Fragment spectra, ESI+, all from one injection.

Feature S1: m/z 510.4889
252.269 117 C17H34N+
264.269 999 C18H34N+
265.273 206
282.280 146 C18H36NO+
Interpretation: [M+H]+ of Cer 18:1;O2/14:0, C32H63NO3 (rule-based lipid annotation). Double-bond positions are not determined. RT = 10.6 min

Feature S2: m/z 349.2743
81.070 67 C6H9+
83.085 49 C6H11+
85.065 47 C5H9O+
98.984 48
109.066 68 C7H9O+
109.103 46
119.085 43 C9H11+
121.099 117
123.080 600 C8H11O+
123.117 69 C9H15+
124.083 60
133.101 79 C10H13+
135.081 85 C9H11O+
137.098 81
149.133 92 C11H17+
175.150 42
179.143 999 C12H19O+
180.147 103
193.160 53
233.188 56
247.206 48 C17H27O+
293.213 463 C18H29O3+ (C4H8 lost)
294.216 72
331.261 90
349.273 674 C22H37O3+ precursor
Interpretation: Composition C22H37O3+; not identified further. RT = 9.0 min

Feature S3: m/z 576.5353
81.070 143 C6H9+
95.085 131 C7H11+
105.070 53 C8H9+
108.080 55
109.101 76 C8H13+
119.085 81 C9H11+
121.101 42 C9H13+
131.085 95 C10H11+
133.102 61 C10H13+
135.117 68 C10H15+
145.102 131 C11H13+
147.115 45
149.134 54
159.117 121 C12H15+
161.134 78 C12H17+
163.149 47 C12H19+
173.132 123 C13H17+
175.149 45 C13H19+
179.180 118 C13H23+
189.163 43
201.166 45
203.181 59
217.197 42
231.213 87
257.227 504 C19H29+
258.230 116
274.254 999 C19H32N+
275.253 247
284.296 547 C18H38NO+
285.299 119
292.264 258 C19H34NO+
293.268 61
380.352 116 C24H46NO2+
540.518 40
558.527 103 C37H68NO2+ (H2O lost)
559.529 43
Interpretation: Ion C37H70NO3+, likely [M+H]+ of C37H69NO3; structure open. Likely class: Sphingolipids. RT = 11.3 min

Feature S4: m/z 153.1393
96.082 102
98.084 27
111.091 54 C6H11N2+ (C3H6 lost)
125.108 121 C7H13N2+ (C2H4 lost)
137.108 45 C8H13N2+ (CH4 lost)
153.139 999 C9H17N2+ precursor
Interpretation: Composition C9H17N2+; not identified further. Likely class: Azepanes. RT = 10.5 min

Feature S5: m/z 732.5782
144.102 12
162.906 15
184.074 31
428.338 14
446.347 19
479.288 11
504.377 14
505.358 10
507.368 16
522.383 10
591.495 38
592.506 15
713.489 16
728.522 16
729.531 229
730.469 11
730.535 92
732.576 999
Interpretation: Not annotated. RT = 9.1 min

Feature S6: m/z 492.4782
252.269 124 C17H34N+
264.269 999 C18H34N+
265.273 202
282.280 148 C18H36NO+
Interpretation: Level 3: Cer 18:1;O2/14:0 | C32H63NO3 | [M+H-H2O]+. RT = 10.6 min

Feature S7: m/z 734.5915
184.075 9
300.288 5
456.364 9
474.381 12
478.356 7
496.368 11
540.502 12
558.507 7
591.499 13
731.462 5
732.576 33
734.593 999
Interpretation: No annotation. RT = 9.3 min

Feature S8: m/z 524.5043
250.252 41
252.270 132 C17H34N+
264.269 999 C18H34N+
265.273 210
282.280 145 C18H36NO+
Interpretation: Fragments are those of a ceramide. Mass fits Cer 18:1;O2/15:0, C33H65NO3, as [M+H]+. RT = 10.9 min

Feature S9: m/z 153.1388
96.081 107 C6H10N+ (C3H7N lost)
98.084 64
108.078 21
111.092 48 C6H11N2+ (C3H6 lost)
123.094 15
125.107 120 C7H13N2+ (C2H4 lost)
137.109 14 C8H13N2+ (CH4 lost)
153.139 999 C9H17N2+ precursor
Interpretation: Composition C9H17N2+; not identified further. Likely class: Azepanes. RT = 12.2 min

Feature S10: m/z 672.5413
184.074 84
252.270 93 C17H34N+
264.269 999 C18H34N+
265.273 189
282.281 111 C18H36NO+
474.467 64 C32H60NO+
492.477 152 C32H62NO2+
493.479 49
654.530 85 C38H72NO7+ (H2O lost)
Interpretation: Fragments are those of a hexosylceramide. Mass fits HexCer 18:1;O2/14:0, C38H73NO8, as [M+H]+. Double-bond positions are not determined. RT = 9.6 min

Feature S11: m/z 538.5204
236.239 88 C16H30N+
252.269 103 C17H34N+
264.270 999 C18H34N+
265.273 199
282.280 175 C18H36NO+
283.283 57
Interpretation: Head-group and chain ions give ceramide: Cer 18:1;O2/16:0, C34H67NO3, [M+H]+. RT = 11.3 min

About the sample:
Species: Kyphosus
Mass spectrometer: maXis
Gut section: midgut 1
Method: polar C18, ESI positive, DDA, maXis HD
Material: gut digesta
Extract: 50% MeOH/H2O
Title: Fishgut Samples from Kona June 2019
Tags: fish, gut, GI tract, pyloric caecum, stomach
